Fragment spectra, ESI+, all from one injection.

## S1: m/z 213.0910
(135.044,1.00) [C8H7O2+ (C6H6 lost)] (213.091,0.86) [C14H13O2+ (precursor)] (107.049,0.39) [C7H7O+] (91.054,0.10) [C7H7+] (136.048,0.10) (167.086,0.09) [C13H11+ (CH2O2 lost)] (103.054,0.07) [C8H7+] (121.029,0.06) [C7H5O2+ (C7H8 lost)] (195.081,0.05) [C14H11O+ (H2O lost)]
-> Composition C14H13O2+; not identified further. Observed at 4.2 min.

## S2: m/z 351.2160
(351.215,1.00) [C20H31O5+ (precursor)] (305.210,0.99) [C19H29O3+ (CH2O2 lost)] (126.024,0.88) (287.200,0.79) [C19H27O2+ (CH2O2 + H2O lost)] (121.101,0.67) [C9H13+] (289.220,0.58) (95.085,0.55) [C7H11+] (271.210,0.49) (145.102,0.46) [C11H13+] (107.087,0.46) [C8H11+] (93.070,0.46) [C7H9+] (109.101,0.42) [C8H13+] (157.101,0.39) [C12H13+] (334.204,0.39) (81.070,0.38) [C6H9+] (133.102,0.37) [C10H13+] (119.086,0.36) [C9H11+] (269.194,0.36) (221.157,0.36) (159.117,0.35) [C12H15+] (173.133,0.35) [C13H17+] (315.197,0.34) [C20H27O3+ (2 H2O lost)] (175.149,0.34) [C13H19+] (147.117,0.34) [C11H15+] (135.117,0.33) [C10H15+] (105.071,0.32) [C8H9+] (149.134,0.32) (333.212,0.32) (185.135,0.28) (229.198,0.28) (199.151,0.27) (271.173,0.27) (179.036,0.26) (197.136,0.26) (125.098,0.25) (83.086,0.25) [C6H11+]
-> Composition C20H31O5+; not identified further. Observed at 4.2 min.

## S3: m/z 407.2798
(353.247,1.00) [C24H33O2+ (3 H2O lost)] (371.258,0.55) [C24H35O3+ (2 H2O lost)] (355.263,0.51) (159.117,0.43) [C12H15+] (335.237,0.40) [C24H31O+ (H8O4 lost)] (147.117,0.30) [C11H15+] (354.251,0.29) (95.086,0.28) [C7H11+] (157.101,0.26) [C12H13+] (135.117,0.25) [C10H15+] (81.070,0.25) [C6H9+] (389.268,0.22) [C24H37O4+ (H2O lost)] (145.101,0.22) [C11H13+] (161.132,0.21) [C12H17+] (107.086,0.19) [C8H11+] (133.101,0.18) [C10H13+] (105.070,0.17) [C8H9+] (109.101,0.17) [C8H13+] (121.101,0.17) [C9H13+] (211.148,0.16) [C16H19+] (93.070,0.16) [C7H9+] (372.262,0.16) (173.133,0.15) [C13H17+] (175.112,0.14) [C12H15O+] (213.164,0.14) (177.128,0.14) [C12H17O+] (199.148,0.14) [C15H19+] (119.086,0.13) [C9H11+] (373.273,0.13) (131.086,0.13) [C10H11+] (185.133,0.13) [C14H17+] (336.240,0.13) (197.133,0.13) [C15H17+] (149.133,0.12) [C11H17+] (343.263,0.12) [C23H35O2+ (CH2O2 + H2O lost)] (171.117,0.12) [C13H15+]
-> [M+H]+ of C24H38O5; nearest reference CC(CCC(=O)O)C1CCC2C3C(=O)C(O)C4CC(O)CCC4(C)C3CCC12C, or a close isomer. Observed at 4.3 min.

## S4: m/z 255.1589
(195.138,1.00) [C12H19O2+ (C2H4O2 lost)] (109.101,0.17) [C8H13+] (196.142,0.14) (149.133,0.11) [C11H17+] (139.076,0.11) [C8H11O2+] (151.148,0.09) [C11H19+] (255.159,0.09) [C14H23O4+ (precursor)] (57.070,0.09) [C4H9+] (167.143,0.07) [C11H19O+ (C3H4O3 lost)] (95.086,0.06) [C7H11+] (137.096,0.06) [C9H13O+] (125.096,0.05) [C8H13O+]
-> Likely formula C14H22O4 ([M+H]+, ion C14H23O4+). Observed at 4.3 min.

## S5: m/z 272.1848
(195.138,1.00) [C12H19O2+ (C2H7NO2 lost)] (255.159,0.58) [C14H23O4+ (NH3 lost)] (196.142,0.17) (256.162,0.12) (109.101,0.09) [C8H13+] (151.149,0.06) [C11H19+] (149.132,0.06) [C11H17+] (139.076,0.05) [C8H11O2+] (83.086,0.05) [C6H11+]
-> Composition C14H26NO4+; not identified further. Observed at 4.3 min.

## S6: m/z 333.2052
(287.200,1.00) [C19H27O2+ (CH2O2 lost)] (269.190,0.69) [C19H25O+ (CH2O2 + H2O lost)] (333.206,0.64) [C20H29O4+ (precursor)] (133.102,0.52) [C10H13+] (315.196,0.46) [C20H27O3+ (H2O lost)] (95.087,0.33) [C7H11+] (121.101,0.29) [C9H13+] (109.101,0.29) [C8H13+] (107.087,0.27) (271.210,0.26) (81.070,0.26) [C6H9+] (145.103,0.25) (241.196,0.24) [C18H25+ (C2H4O4 lost)] (288.208,0.24) [C19H28O2+•] (119.086,0.23) [C9H11+] (135.119,0.23) (147.119,0.22) (163.114,0.21) (185.133,0.19) [C14H17+] (289.220,0.19) (159.117,0.19) [C12H15+] (297.190,0.18) (167.070,0.18) [C9H11O3+] (171.119,0.17) (211.149,0.17) [C16H19+] (227.143,0.16) [C16H19O+] (199.148,0.16) [C15H19+] (317.217,0.16) (270.198,0.16) [C19H26O+•] (147.080,0.16) [C10H11O+] (137.062,0.16) (197.136,0.15) (105.070,0.15) [C8H9+] (173.133,0.15) [C13H17+] (93.071,0.15) [C7H9+] (316.205,0.14) [C20H28O3+•]
-> Likely formula C20H28O4 ([M+H]+, ion C20H29O4+). Likely class: Prenol lipids. Observed at 4.3 min.

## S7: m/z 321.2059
(257.190,1.00) [C18H25O+ (CH2O2 + H2O lost)] (83.086,0.41) [C6H11+] (189.128,0.40) [C13H17O+] (135.081,0.28) [C9H11O+] (303.200,0.28) (258.193,0.27) (239.179,0.18) [C18H23+ (CH6O4 lost)] (55.055,0.18) [C4H7+] (197.133,0.15) (81.070,0.13) [C6H9+] (145.101,0.12) [C11H13+] (321.210,0.12) (107.086,0.11) [C8H11+] (233.118,0.11) [C14H17O3+ (C5H12O lost)] (95.086,0.11) [C7H11+] (175.112,0.11) [C12H15O+] (304.198,0.10) (147.117,0.10) [C11H15+] (121.101,0.10) [C9H13+] (109.101,0.10) [C8H13+] (171.119,0.09) (275.204,0.09) (229.198,0.09) (173.135,0.09) (285.189,0.09) (190.134,0.08) (67.055,0.08) [C5H7+] (133.103,0.08) (123.118,0.08) (215.146,0.07) (93.071,0.07) [C7H9+] (159.119,0.07) (149.098,0.07) (105.071,0.07) [C8H9+] (119.087,0.07) (303.235,0.07)
-> Likely formula C19H28O4 ([M+H]+, ion C19H29O4+). Observed at 4.3 min.
Candidates for C19H28O4 [M+H]+, with the chance of each: 0.06 CC1(C(=O)O)CCCC2(C)C1CC(=O)C13CC(O)C(CCC12)C3 | 0.04 CC1(C(=O)O)CCCC2(C)C3CC4(O)CCC3(CCC12)CC4=O | 0.03 CC1(C(=O)O)CCCC2(C)C3CCC4(O)CC3(CCC12)CC4=O | 0.87 not listed

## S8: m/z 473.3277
(97.065,1.00) [C6H9O+] (159.117,0.74) [C12H15+] (161.133,0.63) [C12H17+] (455.316,0.56) [C29H43O4+ (H2O lost)] (397.274,0.55) (173.133,0.50) [C13H17+] (133.101,0.41) [C10H13+] (199.152,0.41) (119.086,0.39) [C9H11+] (121.101,0.34) [C9H13+] (95.086,0.33) [C7H11+] (175.148,0.29) [C13H19+] (145.103,0.28) (107.086,0.27) [C8H11+] (81.070,0.26) [C6H9+] (147.117,0.26) [C11H15+] (437.304,0.26) [C29H41O3+ (2 H2O lost)] (217.159,0.25) [C15H21O+] (456.319,0.23) (187.148,0.23) [C14H19+] (157.101,0.22) [C12H13+] (171.117,0.21) [C13H15+] (213.164,0.21) [C16H21+] (105.070,0.21) [C8H9+] (135.117,0.21) [C10H15+] (109.103,0.21) (201.165,0.20) [C15H21+] (185.133,0.19) (189.164,0.19) [C14H21+] (473.329,0.19) [C29H45O5+ (precursor)] (131.086,0.19) [C10H11+] (93.070,0.18) [C7H9+] (191.143,0.17) [C13H19O+] (398.277,0.17) (69.070,0.17) [C5H9+] (149.096,0.16) [C10H13O+]
-> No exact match. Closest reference: Asiatic Acid, CC1CCC2(C(=O)O)CCC3(C)C(=CCC4C5(C)CC(O)C(O)C(C)(CO)C5CCC43C)C2C1C ([M+H-H2O]+ 471.3469), shifted by +1.9793 (+O -CH2). (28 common, 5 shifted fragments) That gives C29H45O5+. The formula is firmer than the structure. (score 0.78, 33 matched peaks). Observed at 4.3 min.

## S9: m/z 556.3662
(166.086,1.00) [C9H12NO2+] (120.081,0.79) [C8H10N+] (59.050,0.67) [C3H7O+] (117.091,0.22) [C6H13O2+] (337.253,0.13) [C24H33O+] (167.092,0.11) (81.071,0.10) [C6H9+] (159.117,0.10) [C12H15+] (175.135,0.09) (520.343,0.09) [C33H46NO4+ (2 H2O lost)] (95.085,0.08) [C7H11+] (85.029,0.08) [C4H5O2+] (121.084,0.07) (502.341,0.07) (126.022,0.07) (147.117,0.07) [C11H15+] (119.086,0.07) [C9H11+] (319.241,0.07) [C24H31+] (107.087,0.07) (447.348,0.07) [C28H47O4+] (93.071,0.06) [C7H9+] (199.151,0.06) (109.103,0.06) (121.103,0.06) (161.135,0.06) (133.103,0.05) (213.167,0.05) (177.130,0.05) (173.135,0.05) (145.103,0.05) (57.034,0.05) [C3H5O+] (105.071,0.05) (135.119,0.05) (67.055,0.05) [C5H7+] (182.084,0.04) (253.199,0.04)
-> Phe-CA, CC(CCC(=O)NC(Cc1ccccc1)C(=O)O)C1CCC2C3C(O)CC4CC(O)CCC4(C)C3CC(O)C12C or a close isomer (C33H49NO6, [M+H]+). Likely class: Steroids and steroid derivatives. Observed at 4.3 min.

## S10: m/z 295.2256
(277.216,1.00) [C18H29O2+ (H2O lost)] (251.179,0.86) (145.102,0.83) [C11H13+] (67.055,0.70) [C5H7+] (81.070,0.70) [C6H9+] (107.086,0.67) [C8H11+] (95.085,0.65) [C7H11+] (71.086,0.63) [C5H11+] (93.071,0.58) [C7H9+] (97.102,0.50) [C7H13+] (109.103,0.47) (209.133,0.46) (125.096,0.45) [C8H13O+] (99.080,0.44) [C6H11O+] (121.101,0.41) [C9H13+] (69.070,0.41) [C5H9+] (83.086,0.40) [C6H11+] (151.114,0.39) (133.103,0.37) (79.055,0.34) [C6H7+] (135.119,0.32) (147.119,0.31) (133.066,0.27) (161.135,0.25) (278.224,0.25) [C18H30O2+•] (91.055,0.24) [C7H7+] (195.121,0.24) (55.055,0.23) [C4H7+] (57.071,0.23) [C4H9+] (163.114,0.22) (131.087,0.19) (95.050,0.19) [C6H7O+] (97.065,0.19) [C6H9O+] (259.210,0.13) (279.235,0.13) (119.087,0.13)
-> Composition C18H31O3+; not identified further. Observed at 4.3 min.

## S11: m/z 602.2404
(148.004,1.00) (486.265,0.44) (504.276,0.26) [C26H43NNaO5S+ (H2O4S lost)] (487.269,0.15) (505.283,0.09) (299.139,0.07) (488.276,0.05) (361.255,0.04)
-> [M+Na]+ of C26H45NO9S2; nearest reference CC(CCC(=O)NCCS(=O)(=O)O)C1CCC2C3CCC4CC(OS(=O)(=O)O)CCC4(C)C3CC(O)C12C, or a close isomer. Alternative with the same formula: CC(CCC(=O)NCCS(=O)(=O)O)C1CCC2C3C(O)CC4CC(OS(=O)(=O)O)CCC4(C)C3CCC12C. Observed at 4.3 min.

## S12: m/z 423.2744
(405.264,1.00) [C24H37O5+ (H2O lost)] (406.267,0.32) (341.247,0.28) [C23H33O2+ (CH6O4 lost)] (95.086,0.25) [C7H11+] (93.070,0.22) [C7H9+] (351.232,0.17) [C24H31O2+ (H8O4 lost)] (145.101,0.15) [C11H13+] (389.269,0.14) (323.236,0.13) [C23H31O+] (81.070,0.13) [C6H9+] (147.117,0.13) [C11H15+] (159.117,0.13) [C12H15+] (107.086,0.12) [C8H11+] (135.117,0.12) [C10H15+] (105.070,0.11) [C8H9+] (423.275,0.11) [C24H39O6+ (precursor)] (133.101,0.11) [C10H13+] (121.101,0.10) [C9H13+] (369.242,0.09) [C24H33O3+ (3 H2O lost)] (353.247,0.09) (109.101,0.08) [C8H13+] (342.251,0.08) (199.149,0.08) [C15H19+] (119.086,0.07) [C9H11+] (333.221,0.07) [C24H29O+ (H10O5 lost)] (161.132,0.07) [C12H17+] (371.258,0.07) (195.141,0.07) (305.225,0.07) [C23H29+] (130.065,0.06) (131.086,0.06) [C10H11+] (163.112,0.06) [C11H15O+] (149.133,0.06) [C11H17+] (387.253,0.06) [C24H35O4+ (2 H2O lost)] (352.235,0.06) (185.133,0.06) [C14H17+]
-> Likely formula C24H38O6 ([M+H]+, ion C24H39O6+). Observed at 4.3 min.

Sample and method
Species: Mus musculus
Instrument: Q-Exactive
Preparation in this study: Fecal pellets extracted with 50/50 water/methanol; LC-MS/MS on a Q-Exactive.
Sample metadata: cage: 3; treatment: room air control; time: collection 16; material: feces; latitude and longitude as deposited: 32.84 N, 117.26 W; genotype: LDLR knockout; extract: 50/50 water/methanol; medium: high-fat diet; setting: On counter; dose: 8 weeks
Dataset: Mouse Fecal Metabolites
Tags: Mouse, Fecal, Feces
